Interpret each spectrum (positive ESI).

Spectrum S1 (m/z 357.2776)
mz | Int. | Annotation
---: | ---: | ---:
59.0500 | 57 | C3H7O+
81.0706 | 21 | C6H9+
95.0866 | 27 | C7H11+
107.0867 | 25 | C8H11+
109.1022 | 10 | C8H13+
119.0867 | 8 | C9H11+
121.1018 | 10 | C9H13+
135.1188 | 23 | 
139.0772 | 7 | 
147.1189 | 9 | 
149.1342 | 12 | 
161.1337 | 10 | C12H17+ (C12H20O2 lost)
169.1037 | 7 | 
189.1663 | 8 | 
201.1656 | 8 | 
215.1831 | 24 | 
221.1560 | 8 | 
357.2798 | 100 | C24H37O2+ (precursor)
Composition C24H37O2+; not identified further. Likely class: Steroids and steroid derivatives. RT = 300 s

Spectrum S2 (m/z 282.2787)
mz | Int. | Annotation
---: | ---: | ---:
55.0550 | 5 | C4H7+
57.0708 | 18 | C4H9+
58.0738 | 3 | 
60.0453 | 22 | C2H6NO+
69.0702 | 34 | C5H9+
71.0863 | 7 | C5H11+
81.0705 | 5 | C6H9+
83.0864 | 23 | C6H11+ (C12H25NO lost)
85.1019 | 5 | C6H13+ (C12H23NO lost)
93.0703 | 3 | C7H9+ (C11H27NO lost)
95.0862 | 5 | C7H11+ (C11H25NO lost)
97.1024 | 19 | C7H13+ (C11H23NO lost)
111.1178 | 5 | C8H15+ (C10H21NO lost)
240.2725 | 25 | 
241.2746 | 5 | 
242.2882 | 19 | 
282.2782 | 100 | C18H36NO+ (precursor)
Composition C18H36NO+; not identified further. RT = 301 s.
Possible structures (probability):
  N-[(E)-hexadec-2-enyl]acetamide, CCCCCCCCCCCCCC=CCNC(C)=O as [M+H]+ (0.44)
  N-[(2S,3R)-3-hydroxyhexadecan-2-yl]acetamide, CCCCCCCCCCCCCC(O)C(C)NC(C)=O as [M+H-H2O]+ (0.08)
  not listed (0.48)

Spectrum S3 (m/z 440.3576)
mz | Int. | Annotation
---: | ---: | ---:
57.0704 | 28 | C4H9+
59.0500 | 15 | C3H7O+
71.0858 | 37 | C5H11+
83.0864 | 12 | C6H11+
85.1012 | 44 | C6H13+
87.0440 | 56 | C4H7O2+
89.0597 | 100 | C4H9O2+
133.0860 | 59 | C6H13O3+
134.0902 | 5 | 
177.1146 | 13 | C11H15NO+•
229.2196 | 11 | 
239.1526 | 5 | 
283.1750 | 23 | C12H27O7+ (C10H23N lost)
423.3329 | 20 | C22H47O7+ (NH3 lost)
Likely formula C22H46O7 ([M+NH4]+, ion C22H50NO7+). Likely class: Organooxygen compounds. RT = 308 s.
Possible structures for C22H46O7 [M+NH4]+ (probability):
  CCCCCCCCCCOCCOCCOCCOCCOCCOCCO (0.44)
  CC(C)CCCCCCCOCCOCCOCCOCCOCCOCCO (0.07)
  not listed (0.49)

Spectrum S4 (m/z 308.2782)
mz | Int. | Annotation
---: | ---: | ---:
57.0704 | 48 | C4H9+
60.0452 | 12 | 
71.0858 | 60 | C5H11+
83.0865 | 9 | C6H11+
85.1012 | 65 | C6H13+
89.0597 | 91 | 
107.0712 | 5 | C4H11O3+
121.0285 | 23 | 
133.0863 | 29 | 
151.0965 | 100 | C6H15O4+ (C10H23N lost)
167.0343 | 18 | 
179.0361 | 10 | 
197.0478 | 17 | 
232.0827 | 6 | 
274.0914 | 39 | 
291.2572 | 32 | 
292.1036 | 8 | 
292.2608 | 9 | 
Likely formula C16H34O4 ([M+NH4]+, ion C16H38NO4+). Likely class: Organooxygen compounds. RT = 309 s.
Possible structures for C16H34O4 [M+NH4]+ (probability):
  2-[2-(2-decoxyethoxy)ethoxy]ethanol, CCCCCCCCCCOCCOCCOCCO (0.49)
  2-[2-[2-(8-methylnonoxy)ethoxy]ethoxy]ethanol, CC(C)CCCCCCCOCCOCCOCCO (0.14)
  2-[2-[2-(3-methylnonoxy)ethoxy]ethoxy]ethanol, CCCCCCC(C)CCOCCOCCOCCO (0.06)
  2-[2-[2-(7-methylnonoxy)ethoxy]ethoxy]ethanol, CCC(C)CCCCCCOCCOCCOCCO (0.04)
  not listed (0.27)

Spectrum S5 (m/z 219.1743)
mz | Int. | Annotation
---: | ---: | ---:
57.0704 | 21 | C4H9+ (C11H14O lost)
119.0873 | 2 | 
161.1347 | 2 | 
163.1141 | 5 | 
203.1432 | 4 | C14H19O+ (CH4 lost)
219.1746 | 100 | C15H23O+ (precursor)
Likely formula C15H22O ([M+H]+, ion C15H23O+). RT = 319 s.
Possible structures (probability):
  3,5-Di-tert-butylbenzaldehyde, CC(C)(C)c1cc(C=O)cc(C(C)(C)C)c1 as [M+H]+ (0.35)
  3,5-Di-tert-butyl-4-hydroxybenzyl alcohol, CC(C)(C)c1cc(CO)cc(C(C)(C)C)c1O as [M+H-H2O]+ (0.08)
  not listed (0.57)

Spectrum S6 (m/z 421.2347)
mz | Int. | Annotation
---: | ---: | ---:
54.0388 | 3 | 
57.0706 | 3 | C4H9+
70.9441 | 3 | 
73.9065 | 3 | 
115.0353 | 3 | 
140.9209 | 4 | 
146.9823 | 33 | C2H5NaO4P+
155.0124 | 4 | 
203.0462 | 5 | 
221.0584 | 20 | 
321.1455 | 26 | C12H27NaO6P+ (C6H12O lost)
372.6582 | 4 | 
421.2328 | 100 | C18H39NaO7P+ (precursor)
Likely formula C18H39O7P ([M+Na]+, ion C18H39NaO7P+). RT = 320 s.
Possible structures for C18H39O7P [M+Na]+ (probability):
  Tri(butoxyethyl)phosphate, CCCCOCCOP(=O)(OCCOCCCC)OCCOCCCC (0.17)
  not listed (0.83)

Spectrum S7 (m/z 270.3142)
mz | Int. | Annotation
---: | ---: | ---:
55.0551 | 3 | C4H7+
57.0704 | 36 | C4H9+
69.0709 | 8 | C5H9+
71.0865 | 33 | C5H11+ (C13H29N lost)
81.0702 | 5 | 
83.0866 | 8 | C6H11+ (C12H29N lost)
85.1013 | 20 | C6H13+ (C12H27N lost)
95.0866 | 12 | 
97.1022 | 3 | C7H13+ (C11H27N lost)
109.1026 | 11 | 
123.1182 | 7 | 
135.1180 | 2 | 
149.1348 | 2 | 
160.2020 | 2 | 
192.9127 | 3 | 
254.2526 | 8 | 
255.2355 | 3 | 
270.3152 | 100 | C18H40N+ (precursor)
Composition C18H40N+; not identified further. Likely class: Organonitrogen compounds. RT = 323 s

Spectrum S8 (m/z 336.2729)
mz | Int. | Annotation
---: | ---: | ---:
57.0343 | 4 | C3H5O+
57.0703 | 43 | C4H9+
69.0708 | 6 | C5H9+
71.0858 | 58 | C5H11+
73.0286 | 100 | C3H5O2+
83.0858 | 4 | C6H11+
85.1013 | 48 | C6H13+
89.0606 | 44 | 
133.0867 | 8 | 
151.0966 | 52 | C6H15O4+ (C11H23NO lost)
179.0941 | 18 | 
291.2561 | 6 | 
319.2517 | 6 | 
Likely formula C17H34O5 ([M+NH4]+, ion C17H38NO5+). RT = 328 s.
Possible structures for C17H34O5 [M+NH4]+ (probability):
  CCCCCCCCCCOCCOCCOCCOC=O (in silico) (0.19)
  not listed (0.81)

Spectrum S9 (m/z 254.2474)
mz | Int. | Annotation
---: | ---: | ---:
55.0550 | 8 | C4H7+ (C12H25NO lost)
57.0708 | 42 | C4H9+ (C12H23NO lost)
60.0451 | 10 | C2H6NO+ (C14H26 lost)
67.0548 | 9 | C5H7+ (C11H25NO lost)
69.0703 | 49 | C5H9+ (C11H23NO lost)
71.0864 | 28 | C5H11+ (C11H21NO lost)
81.0708 | 22 | C6H9+ (C10H23NO lost)
83.0857 | 51 | C6H11+ (C10H21NO lost)
85.1018 | 9 | C6H13+ (C10H19NO lost)
95.0867 | 26 | C7H11+ (C9H21NO lost)
97.1023 | 28 | C7H13+ (C9H19NO lost)
109.1026 | 27 | 
111.1178 | 21 | C8H15+ (C8H17NO lost)
121.1025 | 9 | 
149.1338 | 9 | 
173.1353 | 22 | 
212.2404 | 30 | 
254.2477 | 100 | C16H32NO+ (precursor)
Composition C16H32NO+; not identified further. RT = 328 s

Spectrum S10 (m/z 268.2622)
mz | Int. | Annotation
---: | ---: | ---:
55.0552 | 37 | C4H7+
57.0708 | 48 | C4H9+
60.0452 | 24 | C2H6NO+
69.0708 | 77 | C5H9+ (C12H25NO lost)
71.0865 | 38 | C5H11+ (C12H23NO lost)
81.0708 | 44 | C6H9+ (C11H25NO lost)
83.0857 | 55 | C6H11+ (C11H23NO lost)
85.1022 | 34 | C6H13+ (C11H21NO lost)
95.0855 | 65 | C7H11+ (C10H23NO lost)
97.1025 | 38 | 
107.0863 | 14 | C8H11+ (C9H23NO lost)
109.1025 | 37 | 
111.1180 | 26 | C8H15+ (C9H19NO lost)
121.1025 | 15 | 
171.0826 | 35 | 
213.1274 | 46 | 
227.1463 | 42 | 
268.2634 | 100 | C17H34NO+ (precursor)
Composition C17H34NO+; not identified further. RT = 331 s

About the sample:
Instrument: Q-Exactive
Run type: blank
Study: Mouse Fecal Metabolites
